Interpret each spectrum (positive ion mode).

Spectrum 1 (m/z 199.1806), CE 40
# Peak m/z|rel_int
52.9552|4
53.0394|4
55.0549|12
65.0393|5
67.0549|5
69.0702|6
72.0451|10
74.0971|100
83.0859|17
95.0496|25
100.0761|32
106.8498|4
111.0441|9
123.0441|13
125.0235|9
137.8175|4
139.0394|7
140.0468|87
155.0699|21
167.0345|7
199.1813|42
C11H23N2O+; most likely C11H22N2O as [M+H]+. No structure assigned. Class: Organic carbonic acids and derivatives. RT = 5 s.
Candidates for C11H22N2O [M+H]+, with the chance of each: 3-cyclohexyl-1,1-diethylurea, CCN(CC)C(=O)NC1CCCCC1: 0.27; something else: 0.73
Peak assignments: 199.1813 C11H23N2O+ precursor; 100.0761 C5H10NO+; 95.0496 C6H7O+; 83.0859 C6H11+; 74.0971 C4H12N+; 72.0451 C3H6NO+; 69.0702 C5H9+; 67.0549 C5H7+; 65.0393 C5H5+; 55.0549 C4H7+; 53.0394 C4H5+

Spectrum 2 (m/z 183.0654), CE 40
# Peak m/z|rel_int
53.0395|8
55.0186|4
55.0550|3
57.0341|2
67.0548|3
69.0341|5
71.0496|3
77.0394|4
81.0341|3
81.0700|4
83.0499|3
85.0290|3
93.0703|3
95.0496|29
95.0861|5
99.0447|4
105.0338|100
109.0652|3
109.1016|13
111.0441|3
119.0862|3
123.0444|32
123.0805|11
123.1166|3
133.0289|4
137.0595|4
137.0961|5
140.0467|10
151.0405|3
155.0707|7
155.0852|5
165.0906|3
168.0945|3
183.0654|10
C9H11O4+; most likely C9H10O4 as [M+H]+. No structure assigned. RT = 5 s.
Peak assignments: 183.0654 C9H11O4+ precursor; 155.0707 C8H11O3+; 140.0467 C7H8O3+•; 137.0595 C8H9O2+; 123.0444 C7H7O2+; 105.0338 C7H5O+; 99.0447 C5H7O2+; 95.0861 C7H11+; 95.0496 C6H7O+; 81.0700 C6H9+; 77.0394 C6H5+; 69.0341 C4H5O+; 53.0395 C4H5+

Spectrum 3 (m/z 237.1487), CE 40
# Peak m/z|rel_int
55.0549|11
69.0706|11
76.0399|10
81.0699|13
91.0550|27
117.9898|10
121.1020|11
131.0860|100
C14H21O3+; most likely C14H20O3 as [M+H]+. No structure assigned. RT = 6 s.
Peak assignments: 131.0860 C10H11+; 121.1020 C9H13+; 91.0550 C7H7+; 81.0699 C6H9+; 69.0706 C5H9+; 55.0549 C4H7+

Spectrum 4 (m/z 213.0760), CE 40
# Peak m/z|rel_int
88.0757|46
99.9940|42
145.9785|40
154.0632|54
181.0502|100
Composition C10H13O5+; not identified further. RT = 7 s.
Candidates for C10H12O5 [M+H]+, with the chance of each: Methyl syringate, COC(=O)c1cc(OC)c(O)c(OC)c1: 0.41; COC(=O)c1cc(O)c(OC)c(OC)c1: 0.06; something else: 0.53
Peak assignments: 181.0502 C9H9O4+; 154.0632 C8H10O3+•

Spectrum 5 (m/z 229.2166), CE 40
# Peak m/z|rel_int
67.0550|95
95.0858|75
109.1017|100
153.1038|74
Composition C14H29O2+; not identified further. RT = 8 s.
Candidates for C14H28O2 [M+H]+, with the chance of each: 4,8-Dimethyl-dodecanoic acid, CCCCC(C)CCCC(C)CCC(=O)O: 0.28; Myristic acid, CCCCCCCCCCCCCC(=O)O: 0.04; something else: 0.68
Peak assignments: 109.1017 C8H13+; 95.0858 C7H11+; 67.0550 C5H7+

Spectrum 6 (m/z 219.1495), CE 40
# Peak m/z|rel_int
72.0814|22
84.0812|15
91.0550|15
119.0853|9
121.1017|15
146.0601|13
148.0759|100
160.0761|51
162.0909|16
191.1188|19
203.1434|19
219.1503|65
C13H19N2O+; most likely C13H18N2O as [M+H]+. No structure assigned. RT = 8 s.
Candidates for C13H18N2O [M+H]+, with the chance of each: CCN1CC2CC(C1)c1cccc(=O)n1C2: 0.10; something else: 0.90
Peak assignments: 219.1503 C13H19N2O+ precursor; 191.1188 C11H15N2O+; 162.0909 C10H12NO+; 160.0761 C10H10NO+; 148.0759 C9H10NO+; 146.0601 C9H8NO+; 121.1017 C9H13+; 119.0853 C9H11+; 91.0550 C7H7+; 84.0812 C5H10N+; 72.0814 C4H10N+

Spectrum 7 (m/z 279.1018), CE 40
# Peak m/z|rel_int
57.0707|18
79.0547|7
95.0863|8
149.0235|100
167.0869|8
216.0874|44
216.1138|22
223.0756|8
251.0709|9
Composition C18H15O3+; not identified further. RT = 8 s.
Peak assignments: 251.0709 C16H11O3+; 223.0756 C15H11O2+; 167.0869 C13H11+; 149.0235 C8H5O3+; 79.0547 C6H7+

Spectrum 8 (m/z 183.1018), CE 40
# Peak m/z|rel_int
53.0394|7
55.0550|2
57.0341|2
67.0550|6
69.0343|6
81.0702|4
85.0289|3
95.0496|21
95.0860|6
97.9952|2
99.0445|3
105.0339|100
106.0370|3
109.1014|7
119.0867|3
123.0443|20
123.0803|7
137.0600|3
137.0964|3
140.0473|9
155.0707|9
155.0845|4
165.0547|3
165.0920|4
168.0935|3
C10H15O3+; most likely C10H14O3 as [M+H]+. No structure assigned. RT = 12 s.
Peak assignments: 155.0707 C8H11O3+; 123.0803 C8H11O+; 123.0443 C7H7O2+; 109.1014 C8H13+; 105.0339 C7H5O+; 95.0860 C7H11+; 95.0496 C6H7O+; 69.0343 C4H5O+; 67.0550 C5H7+; 53.0394 C4H5+

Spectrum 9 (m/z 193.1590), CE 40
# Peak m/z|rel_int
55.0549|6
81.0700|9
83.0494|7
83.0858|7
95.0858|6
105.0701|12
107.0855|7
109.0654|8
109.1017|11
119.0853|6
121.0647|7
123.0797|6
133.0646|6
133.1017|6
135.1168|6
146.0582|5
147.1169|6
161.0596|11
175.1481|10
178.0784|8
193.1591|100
Composition C13H21O+; not identified further. RT = 15 s.
Peak assignments: 193.1591 C13H21O+ precursor; 175.1481 C13H19+; 147.1169 C11H15+; 135.1168 C10H15+; 133.1017 C10H13+; 121.0647 C8H9O+; 119.0853 C9H11+; 109.1017 C8H13+; 109.0654 C7H9O+; 107.0855 C8H11+; 105.0701 C8H9+; 95.0858 C7H11+; 83.0858 C6H11+; 83.0494 C5H7O+; 81.0700 C6H9+; 55.0549 C4H7+

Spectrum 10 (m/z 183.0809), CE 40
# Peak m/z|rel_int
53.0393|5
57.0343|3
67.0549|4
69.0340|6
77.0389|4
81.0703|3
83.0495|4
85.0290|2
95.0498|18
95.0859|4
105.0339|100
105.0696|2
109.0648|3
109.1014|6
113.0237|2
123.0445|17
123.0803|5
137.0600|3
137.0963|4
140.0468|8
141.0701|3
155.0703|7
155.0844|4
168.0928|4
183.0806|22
C13H11O+; most likely C13H10O as [M+H]+. No structure assigned. Class: Benzene and substituted derivatives. RT = 17 s.
Candidates for C13H10O [M+H]+, with the chance of each: Benzophenone, O=C(c1ccccc1)c1ccccc1: 0.41; something else: 0.59
Peak assignments: 183.0806 C13H11O+ precursor; 105.0339 C7H5O+; 95.0498 C6H7O+; 69.0340 C4H5O+; 67.0549 C5H7+; 53.0393 C4H5+

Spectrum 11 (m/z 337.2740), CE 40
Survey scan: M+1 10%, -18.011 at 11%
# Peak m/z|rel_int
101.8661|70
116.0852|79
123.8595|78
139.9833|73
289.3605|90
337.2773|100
Not annotated. RT = 18 s

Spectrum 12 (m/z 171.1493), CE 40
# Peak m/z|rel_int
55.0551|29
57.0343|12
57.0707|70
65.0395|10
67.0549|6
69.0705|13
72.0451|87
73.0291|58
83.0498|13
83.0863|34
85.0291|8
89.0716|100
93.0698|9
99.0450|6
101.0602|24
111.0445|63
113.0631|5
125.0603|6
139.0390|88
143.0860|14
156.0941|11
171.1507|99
Composition C9H19N2O+; not identified further. RT = 25 s.
Candidates for C9H18N2O [M+H]+, with the chance of each: 3-Cyclohexyl-1,1-dimethylurea, CN(C)C(=O)NC1CCCCC1: 0.11; something else: 0.89
Peak assignments: 171.1507 C9H19N2O+ precursor; 93.0698 C7H9+; 89.0716 C3H9N2O+; 83.0863 C6H11+; 83.0498 C5H7O+; 72.0451 C3H6NO+; 69.0705 C5H9+; 67.0549 C5H7+; 65.0395 C5H5+; 57.0707 C4H9+; 57.0343 C3H5O+; 55.0551 C4H7+

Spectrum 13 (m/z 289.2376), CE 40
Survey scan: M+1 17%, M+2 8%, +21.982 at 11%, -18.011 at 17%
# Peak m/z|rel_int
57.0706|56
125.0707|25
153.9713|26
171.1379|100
Composition C16H33O4+; not identified further. RT = 26 s.
Candidates for C16H32O4 [M+H]+, with the chance of each: 2-(2-butoxyethoxy)ethyl octanoate, CCCCCCCC(=O)OCCOCCOCCCC: 0.30; 2-(2-butoxyethoxy)ethyl 2-ethyl-4-methylpentanoate, CCCCOCCOCCOC(=O)C(CC)CC(C)C: 0.04; something else: 0.66
Peak assignments: 171.1379 C10H19O2+; 57.0706 C4H9+

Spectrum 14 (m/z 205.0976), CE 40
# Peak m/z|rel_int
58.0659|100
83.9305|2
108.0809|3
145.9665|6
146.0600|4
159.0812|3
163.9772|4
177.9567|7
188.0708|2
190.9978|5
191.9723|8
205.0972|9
Composition C11H13N2O2+; not identified further. RT = 40 s.
Peak assignments: 205.0972 C11H13N2O2+ precursor; 146.0600 C9H8NO+; 58.0659 C3H8N+

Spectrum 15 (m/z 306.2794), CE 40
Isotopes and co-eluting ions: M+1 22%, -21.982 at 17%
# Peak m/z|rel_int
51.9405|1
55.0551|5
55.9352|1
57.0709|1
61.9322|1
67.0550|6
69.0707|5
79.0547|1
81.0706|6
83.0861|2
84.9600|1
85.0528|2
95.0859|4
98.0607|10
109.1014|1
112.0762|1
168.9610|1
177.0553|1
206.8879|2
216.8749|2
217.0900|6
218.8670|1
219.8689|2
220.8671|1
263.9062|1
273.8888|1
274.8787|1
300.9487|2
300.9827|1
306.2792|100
Composition C20H36NO+; not identified further. RT = 41 s.
Candidates for C20H35NO [M+H]+, with the chance of each: 2-[(8Z,11Z)-heptadeca-8,11-dienyl]-4,5-dihydro-1,3-oxazole, CCCCCC=CCC=CCCCCCCCC1=NCCO1: 0.30; something else: 0.70
Peak assignments: 306.2792 C20H36NO+ precursor; 112.0762 C6H10NO+; 109.1014 C8H13+; 98.0607 C5H8NO+; 95.0859 C7H11+; 83.0861 C6H11+; 81.0706 C6H9+; 79.0547 C6H7+; 69.0707 C5H9+; 67.0550 C5H7+; 57.0709 C4H9+; 55.0551 C4H7+

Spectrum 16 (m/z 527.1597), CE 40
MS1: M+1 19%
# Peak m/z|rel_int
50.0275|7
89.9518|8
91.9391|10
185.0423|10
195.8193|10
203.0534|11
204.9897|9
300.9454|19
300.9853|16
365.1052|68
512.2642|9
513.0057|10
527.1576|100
Composition C18H32NaO16+; not identified further. Class: Organooxygen compounds. RT = 43 s.
Peak assignments: 527.1576 C18H32NaO16+ precursor; 365.1052 C12H22NaO11+; 203.0534 C6H12NaO6+; 185.0423 C6H10NaO5+

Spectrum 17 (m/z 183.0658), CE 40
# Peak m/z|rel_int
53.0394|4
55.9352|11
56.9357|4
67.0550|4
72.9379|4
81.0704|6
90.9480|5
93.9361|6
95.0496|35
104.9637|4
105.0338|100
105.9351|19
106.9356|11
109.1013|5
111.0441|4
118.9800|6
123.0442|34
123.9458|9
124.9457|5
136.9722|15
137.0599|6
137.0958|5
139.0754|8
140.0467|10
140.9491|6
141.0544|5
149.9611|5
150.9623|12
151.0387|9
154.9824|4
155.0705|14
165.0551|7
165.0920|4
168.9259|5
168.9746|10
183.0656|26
Composition C9H11O4+; not identified further. RT = 44 s.
Peak assignments: 183.0656 C9H11O4+ precursor; 165.0551 C9H9O3+; 155.0705 C8H11O3+; 151.0387 C8H7O3+; 141.0544 C7H9O3+; 139.0754 C8H11O2+; 137.0599 C8H9O2+; 123.0442 C7H7O2+; 111.0441 C6H7O2+; 105.0338 C7H5O+; 95.0496 C6H7O+; 81.0704 C6H9+; 67.0550 C5H7+; 53.0394 C4H5+

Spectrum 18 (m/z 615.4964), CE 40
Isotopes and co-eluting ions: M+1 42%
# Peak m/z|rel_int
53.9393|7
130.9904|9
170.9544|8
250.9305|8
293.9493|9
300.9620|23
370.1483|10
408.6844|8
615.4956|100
No annotation. RT = 44 s

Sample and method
Organism: Triticum aestivum
Instrument: Thermo Q Exactive HF-X Orbitrap
Method: positive polarity, C18
Material: grain
Strain: Zhoumai 22
Extract: 80% methanol
Sample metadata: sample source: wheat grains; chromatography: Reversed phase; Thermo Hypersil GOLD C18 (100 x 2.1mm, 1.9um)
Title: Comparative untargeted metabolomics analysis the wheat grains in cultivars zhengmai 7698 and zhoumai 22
